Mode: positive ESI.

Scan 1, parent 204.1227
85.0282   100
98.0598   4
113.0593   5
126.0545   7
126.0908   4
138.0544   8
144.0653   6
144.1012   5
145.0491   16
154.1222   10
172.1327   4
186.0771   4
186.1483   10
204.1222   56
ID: Composition C9H18NO4+; not identified further. (p = 1.00). Retention 0.9 min.
Assigned peaks: 204.1222: C9H18NO4+ precursor; 145.0491: C6H9O4+; 144.1012: C7H14NO2+; 144.0653: C6H10NO3+; 138.0544: C7H8NO2+; 126.0545: C6H8NO2+; 113.0593: C6H9O2+; 98.0598: C5H8NO+; 85.0282: C4H5O2+

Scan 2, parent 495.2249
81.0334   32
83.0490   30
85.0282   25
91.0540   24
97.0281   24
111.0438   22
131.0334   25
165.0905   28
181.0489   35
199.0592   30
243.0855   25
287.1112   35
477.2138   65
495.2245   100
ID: Precursor ion composition C22H39O10S+; no structure assigned. Retention 0.9 min.
Assigned peaks: 495.2245: C22H39O10S+ precursor; 477.2138: C22H37O9S+; 287.1112: C13H19O7+; 243.0855: C11H15O6+; 199.0592: C9H11O5+; 181.0489: C9H9O4+; 165.0905: C10H13O2+; 131.0334: C5H7O4+; 111.0438: C6H7O2+; 97.0281: C5H5O2+; 91.0540: C7H7+; 85.0282: C4H5O2+; 83.0490: C5H7O+; 81.0334: C5H5O+

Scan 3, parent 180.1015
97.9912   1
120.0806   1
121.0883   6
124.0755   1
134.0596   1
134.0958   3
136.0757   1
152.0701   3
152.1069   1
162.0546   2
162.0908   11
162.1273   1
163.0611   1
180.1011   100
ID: C10H14NO2+; most likely C10H13NO2 as [M+H]+. No structure assigned. (p = 0.92). Retention 0.9 min.
Assigned peaks: 180.1011: C10H14NO2+ precursor; 162.0908: C10H12NO+; 152.1069: C9H14NO+; 152.0701: C8H10NO2+; 136.0757: C8H10NO+; 134.0958: C9H12N+; 134.0596: C8H8NO+; 124.0755: C7H10NO+; 120.0806: C8H10N+
Structure candidates for C10H13NO2 [M+H]+, most likely first: fusaric acid, CCCCc1ccc(C(=O)O)nc1: 10%; 3-(5-ethyl-2-pyridinyl)propanoic acid, CCc1ccc(CCC(=O)O)nc1: 4%; other: 86%

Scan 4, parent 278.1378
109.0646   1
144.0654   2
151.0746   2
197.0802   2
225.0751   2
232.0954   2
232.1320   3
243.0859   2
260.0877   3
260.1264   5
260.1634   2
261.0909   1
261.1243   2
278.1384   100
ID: Composition C15H20NO4+; not identified further. (p = 1.00). Retention 1.3 min.
Assigned peaks: 278.1384: C15H20NO4+ precursor; 260.1264: C15H18NO3+; 232.1320: C14H18NO2+; 232.0954: C13H14NO3+; 197.0802: C10H13O4+; 151.0746: C9H11O2+; 144.0654: C6H10NO3+; 109.0646: C7H9O+

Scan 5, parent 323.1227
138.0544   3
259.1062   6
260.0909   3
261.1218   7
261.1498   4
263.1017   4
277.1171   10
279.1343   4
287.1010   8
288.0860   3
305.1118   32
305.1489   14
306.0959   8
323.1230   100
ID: Composition C15H19N2O6+; not identified further. (p = 0.99). Retention 1.3 min.
Assigned peaks: 323.1230: C15H19N2O6+ precursor; 306.0959: C15H16NO6+; 305.1118: C15H17N2O5+; 288.0860: C15H14NO5+; 287.1010: C15H15N2O4+; 277.1171: C14H17N2O4+; 263.1017: C13H15N2O4+; 261.1218: C14H17N2O3+; 260.0909: C14H14NO4+; 259.1062: C14H15N2O3+; 138.0544: C7H8NO2+

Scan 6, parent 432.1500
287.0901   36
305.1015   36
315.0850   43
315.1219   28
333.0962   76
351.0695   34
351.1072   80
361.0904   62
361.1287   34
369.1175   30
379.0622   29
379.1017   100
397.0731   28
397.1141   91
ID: C18H26NO11+; most likely C18H22O11 as [M+NH4]+. No structure assigned. (p = 0.96). Retention 1.7 min.
Assigned peaks: 379.1017: C18H19O9+; 369.1175: C17H21O9+; 361.0904: C18H17O8+; 351.1072: C17H19O8+; 351.0695: C16H15O9+; 333.0962: C17H17O7+; 315.0850: C17H15O6+; 305.1015: C16H17O6+; 287.0901: C16H15O5+

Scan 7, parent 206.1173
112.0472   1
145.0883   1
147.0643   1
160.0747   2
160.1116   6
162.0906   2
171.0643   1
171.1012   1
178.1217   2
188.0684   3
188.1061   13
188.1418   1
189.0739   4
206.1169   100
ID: Composition C12H16NO2+; not identified further. (p = 0.98). Retention 2.1 min.
Assigned peaks: 206.1169: C12H16NO2+ precursor; 188.1061: C12H14NO+; 178.1217: C11H16NO+; 162.0906: C10H12NO+; 160.1116: C11H14N+; 160.0747: C10H10NO+

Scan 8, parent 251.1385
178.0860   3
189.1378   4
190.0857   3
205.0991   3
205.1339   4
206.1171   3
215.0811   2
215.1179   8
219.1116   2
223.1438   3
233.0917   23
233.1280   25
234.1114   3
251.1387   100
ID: Composition C13H19N2O3+; not identified further. (p = 0.95). Retention 2.2 min.
Assigned peaks: 251.1387: C13H19N2O3+ precursor; 234.1114: C13H16NO3+; 233.1280: C13H17N2O2+; 223.1438: C12H19N2O2+; 219.1116: C12H15N2O2+; 215.1179: C13H15N2O+; 206.1171: C12H16NO2+; 205.1339: C12H17N2O+; 190.0857: C11H12NO2+; 189.1378: C12H17N2+; 178.0860: C10H12NO2+

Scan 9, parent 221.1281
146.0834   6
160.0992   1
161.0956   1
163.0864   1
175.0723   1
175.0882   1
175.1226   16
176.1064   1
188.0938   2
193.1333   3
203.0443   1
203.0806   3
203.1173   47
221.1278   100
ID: Composition C12H17N2O2+; not identified further. (p = 1.00). Retention 2.4 min.
Assigned peaks: 221.1278: C12H17N2O2+ precursor; 203.1173: C12H15N2O+; 193.1333: C11H17N2O+; 175.1226: C11H15N2+; 146.0834: C9H10N2+•

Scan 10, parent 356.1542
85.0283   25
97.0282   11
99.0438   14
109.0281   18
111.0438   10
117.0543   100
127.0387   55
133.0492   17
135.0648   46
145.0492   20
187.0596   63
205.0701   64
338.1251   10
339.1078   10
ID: C13H26NO10+; most likely C13H22O10 as [M+NH4]+. No structure assigned. Likely class: Glycerolipids. (p = 1.00). Retention 2.5 min.
Assigned peaks: 205.0701: C8H13O6+; 187.0596: C8H11O5+; 145.0492: C6H9O4+; 135.0648: C5H11O4+; 133.0492: C5H9O4+; 127.0387: C6H7O3+; 117.0543: C5H9O3+; 111.0438: C6H7O2+; 109.0281: C6H5O2+; 99.0438: C5H7O2+; 97.0282: C5H5O2+; 85.0283: C4H5O2+

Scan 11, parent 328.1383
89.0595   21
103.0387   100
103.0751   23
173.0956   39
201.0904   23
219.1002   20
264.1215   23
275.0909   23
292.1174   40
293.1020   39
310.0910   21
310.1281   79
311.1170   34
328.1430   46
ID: Composition C15H22NO7+; not identified further. (p = 1.00). Retention 2.6 min.
Assigned peaks: 310.1281: C15H20NO6+; 293.1020: C15H17O6+; 292.1174: C15H18NO5+; 275.0909: C15H15O5+; 264.1215: C14H18NO4+; 219.1002: C13H15O3+; 201.0904: C13H13O2+; 173.0956: C12H13O+; 103.0751: C5H11O2+; 103.0387: C4H7O3+; 89.0595: C4H9O2+

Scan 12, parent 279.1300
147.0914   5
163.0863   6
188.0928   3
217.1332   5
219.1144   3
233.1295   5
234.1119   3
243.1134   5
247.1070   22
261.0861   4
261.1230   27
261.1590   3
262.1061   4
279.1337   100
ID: Unassigned. Retention 2.6 min.

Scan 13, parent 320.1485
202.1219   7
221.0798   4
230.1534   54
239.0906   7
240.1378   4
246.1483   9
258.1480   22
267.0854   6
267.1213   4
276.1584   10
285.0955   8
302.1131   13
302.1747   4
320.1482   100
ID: Composition C17H22NO5+; not identified further. (p = 0.98). Retention 2.8 min.
Assigned peaks: 320.1482: C17H22NO5+ precursor; 302.1131: C17H18O5+•; 276.1584: C16H22NO3+; 267.1213: C14H19O5+; 258.1480: C16H20NO2+; 246.1483: C15H20NO2+; 240.1378: C16H18NO+; 239.0906: C12H15O5+; 230.1534: C15H20NO+; 221.0798: C12H13O4+; 202.1219: C13H16NO+

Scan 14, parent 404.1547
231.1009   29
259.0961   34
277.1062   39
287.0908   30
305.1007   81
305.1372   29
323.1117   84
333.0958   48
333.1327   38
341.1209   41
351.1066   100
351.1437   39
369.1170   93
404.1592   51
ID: C17H26NO10+; most likely C17H22O10 as [M+NH4]+. No structure assigned. (p = 0.96). Retention 3.0 min.
Assigned peaks: 369.1170: C17H21O9+; 351.1066: C17H19O8+; 341.1209: C16H21O8+; 333.0958: C17H17O7+; 323.1117: C16H19O7+; 305.1007: C16H17O6+; 287.0908: C16H15O5+; 277.1062: C15H17O5+; 259.0961: C15H15O4+; 231.1009: C14H15O3+

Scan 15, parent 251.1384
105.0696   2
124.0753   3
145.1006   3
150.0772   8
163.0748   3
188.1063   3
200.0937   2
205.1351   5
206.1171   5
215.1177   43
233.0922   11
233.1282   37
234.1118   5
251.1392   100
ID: C13H19N2O3+; most likely C13H18N2O3 as [M+H]+. No structure assigned. (p = 0.71). Retention 3.0 min.
Assigned peaks: 251.1392: C13H19N2O3+ precursor; 234.1118: C13H16NO3+; 233.1282: C13H17N2O2+; 215.1177: C13H15N2O+; 206.1171: C12H16NO2+; 188.1063: C12H14NO+; 163.0748: C10H11O2+; 124.0753: C7H10NO+; 105.0696: C8H9+

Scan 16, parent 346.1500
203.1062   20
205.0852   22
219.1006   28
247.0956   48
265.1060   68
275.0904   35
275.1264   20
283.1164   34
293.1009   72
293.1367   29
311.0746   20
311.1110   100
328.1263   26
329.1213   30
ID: C15H24NO8+; most likely C15H20O8 as [M+NH4]+. No structure assigned. (p = 0.97). Retention 3.0 min.
Assigned peaks: 329.1213: C15H21O8+; 311.1110: C15H19O7+; 293.1009: C15H17O6+; 283.1164: C14H19O6+; 275.0904: C15H15O5+; 265.1060: C14H17O5+; 247.0956: C14H15O4+; 219.1006: C13H15O3+; 205.0852: C12H13O3+; 203.1062: C13H15O2+

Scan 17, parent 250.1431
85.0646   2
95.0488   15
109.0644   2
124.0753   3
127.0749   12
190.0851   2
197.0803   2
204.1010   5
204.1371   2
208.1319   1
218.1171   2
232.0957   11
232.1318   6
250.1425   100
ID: Composition C14H20NO3+; not identified further. (p = 0.99). Retention 3.1 min.
Assigned peaks: 250.1425: C14H20NO3+ precursor; 232.1318: C14H18NO2+; 218.1171: C13H16NO2+; 208.1319: C12H18NO2+; 204.1371: C13H18NO+; 204.1010: C12H14NO2+; 190.0851: C11H12NO2+; 127.0749: C7H11O2+; 124.0753: C7H10NO+; 109.0644: C7H9O+; 95.0488: C6H7O+; 85.0646: C5H9O+

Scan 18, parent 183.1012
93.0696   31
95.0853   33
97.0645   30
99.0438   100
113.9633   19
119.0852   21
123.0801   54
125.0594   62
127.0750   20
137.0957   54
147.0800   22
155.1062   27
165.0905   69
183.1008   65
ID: Composition C10H15O3+; not identified further. (p = 1.00). Retention 3.1 min.
Assigned peaks: 183.1008: C10H15O3+ precursor; 165.0905: C10H13O2+; 155.1062: C9H15O2+; 147.0800: C10H11O+; 137.0957: C9H13O+; 127.0750: C7H11O2+; 125.0594: C7H9O2+; 123.0801: C8H11O+; 119.0852: C9H11+; 99.0438: C5H7O2+; 97.0645: C6H9O+; 95.0853: C7H11+; 93.0696: C7H9+

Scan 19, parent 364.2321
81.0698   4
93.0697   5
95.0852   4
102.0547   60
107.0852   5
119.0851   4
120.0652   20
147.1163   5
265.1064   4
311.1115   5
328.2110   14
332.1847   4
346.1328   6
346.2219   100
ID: Ion formula probably C17H34NO7+. (p = 0.76). Retention 3.1 min.
Assigned peaks: 346.2219: C17H32NO6+; 328.2110: C17H30NO5+; 147.1163: C11H15+; 120.0652: C4H10NO3+; 119.0851: C9H11+; 107.0852: C8H11+; 102.0547: C4H8NO2+; 93.0697: C7H9+; 81.0698: C6H9+

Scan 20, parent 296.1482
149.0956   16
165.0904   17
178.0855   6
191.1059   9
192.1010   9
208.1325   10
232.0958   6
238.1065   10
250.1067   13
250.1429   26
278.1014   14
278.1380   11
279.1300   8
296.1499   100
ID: C15H22NO5+; most likely C15H21NO5 as [M+H]+. No structure assigned. (p = 0.87). Retention 3.2 min.
Assigned peaks: 296.1499: C15H22NO5+ precursor; 278.1380: C15H20NO4+; 250.1429: C14H20NO3+; 250.1067: C13H16NO4+; 238.1065: C12H16NO4+; 232.0958: C13H14NO3+; 208.1325: C12H18NO2+; 192.1010: C11H14NO2+; 191.1059: C12H15O2+; 178.0855: C10H12NO2+; 165.0904: C10H13O2+; 149.0956: C10H13O+
